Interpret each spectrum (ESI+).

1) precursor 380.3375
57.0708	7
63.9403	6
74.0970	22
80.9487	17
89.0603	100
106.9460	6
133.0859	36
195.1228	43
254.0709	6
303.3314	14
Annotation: Composition C20H46NO5+; not identified further. Estimated probability 0.98. Elutes at 320 s.
Assigned peaks: m/z 57.0708 C4H9+ | m/z 195.1228 C8H19O5+

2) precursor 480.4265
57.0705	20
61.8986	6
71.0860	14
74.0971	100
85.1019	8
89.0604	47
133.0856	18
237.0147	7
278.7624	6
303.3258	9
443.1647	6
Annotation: Composition C26H58NO6+; not identified further. Estimated probability 0.98. Elutes at 348 s.
Assigned peaks: m/z 57.0705 C4H9+ | m/z 71.0860 C5H11+ | m/z 85.1019 C6H13+

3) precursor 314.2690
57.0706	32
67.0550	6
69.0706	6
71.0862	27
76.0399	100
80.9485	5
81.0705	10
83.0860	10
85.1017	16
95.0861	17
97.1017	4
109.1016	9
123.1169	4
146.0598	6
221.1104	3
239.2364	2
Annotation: C18H35NO3, seen as [M+H]+. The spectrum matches N-palmitoylglycine, C(CCCCCCCCCCCC)CCC(=O)NCC(=O)O (MSI level 2). Chain isomers are possible. Elutes at 323 s.
Assigned peaks: m/z 57.0706 C4H9+ | m/z 67.0550 C5H7+ | m/z 69.0706 C5H9+ | m/z 71.0862 C5H11+ | m/z 76.0399 C2H6NO2+ | m/z 81.0705 C6H9+ | m/z 83.0860 C6H11+ | m/z 85.1017 C6H13+ | m/z 95.0861 C7H11+ | m/z 97.1017 C7H13+ | m/z 109.1016 C8H13+ | m/z 123.1169 C9H15+

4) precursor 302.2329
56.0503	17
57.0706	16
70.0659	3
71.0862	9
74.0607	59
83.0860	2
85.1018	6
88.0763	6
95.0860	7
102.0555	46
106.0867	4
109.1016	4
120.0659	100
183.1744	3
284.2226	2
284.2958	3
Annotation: Likely formula C16H31NO4 ([M+H]+, ion C16H32NO4+). Estimated probability 0.99. Elutes at 283 s.
Chance of each structure for C16H31NO4 [M+H]+: 0.39 2-[dodecanoyl(2-hydroxyethyl)amino]acetic acid, CCCCCCCCCCCC(=O)N(CCO)CC(=O)O | 0.09 Thr-C12:0, CCCCCCCCCCCC(=O)NC(C(=O)O)C(C)O | 0.52 none of these
Assigned peaks: m/z 56.0503 C3H6N+ | m/z 57.0706 C4H9+ | m/z 71.0862 C5H11+ | m/z 74.0607 C3H8NO+ | m/z 85.1018 C6H13+ | m/z 88.0763 C4H10NO+ | m/z 95.0860 C7H11+ | m/z 102.0555 C4H8NO2+ | m/z 106.0867 C4H12NO2+ | m/z 120.0659 C4H10NO3+

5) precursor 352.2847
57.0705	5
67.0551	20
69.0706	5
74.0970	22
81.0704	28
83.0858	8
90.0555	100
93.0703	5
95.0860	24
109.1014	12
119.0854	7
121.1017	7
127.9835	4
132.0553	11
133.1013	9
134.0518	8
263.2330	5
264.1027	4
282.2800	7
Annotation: Tentative: FA 18:2 amide of alanine (C21H37NO3, [M+H]+). Elutes at 296 s.
Assigned peaks: m/z 57.0705 C4H9+ | m/z 67.0551 C5H7+ | m/z 69.0706 C5H9+ | m/z 81.0704 C6H9+ | m/z 83.0858 C6H11+ | m/z 90.0555 C3H8NO2+ | m/z 93.0703 C7H9+ | m/z 95.0860 C7H11+ | m/z 109.1014 C8H13+ | m/z 119.0854 C9H11+ | m/z 121.1017 C9H13+ | m/z 133.1013 C10H13+

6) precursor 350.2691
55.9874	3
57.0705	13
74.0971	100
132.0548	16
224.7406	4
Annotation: Composition C21H36NO3+; not identified further. Estimated probability 0.98. Elutes at 305 s.
Assigned peaks: m/z 57.0705 C4H9+ | m/z 74.0971 C4H12N+

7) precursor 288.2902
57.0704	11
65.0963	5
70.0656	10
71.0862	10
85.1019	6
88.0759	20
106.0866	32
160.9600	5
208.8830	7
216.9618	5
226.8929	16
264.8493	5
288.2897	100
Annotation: Composition C17H38NO2+; not identified further. Estimated probability 0.98. Elutes at 468 s.
Assigned peaks: m/z 57.0704 C4H9+ | m/z 71.0862 C5H11+ | m/z 85.1019 C6H13+ | m/z 288.2897 C17H38NO2+ (precursor)

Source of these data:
Source: Bacillus subtilis
Treatment: sulfadimethoxine
Study: ChemProp2-Xenobiotic Metabolism
Repository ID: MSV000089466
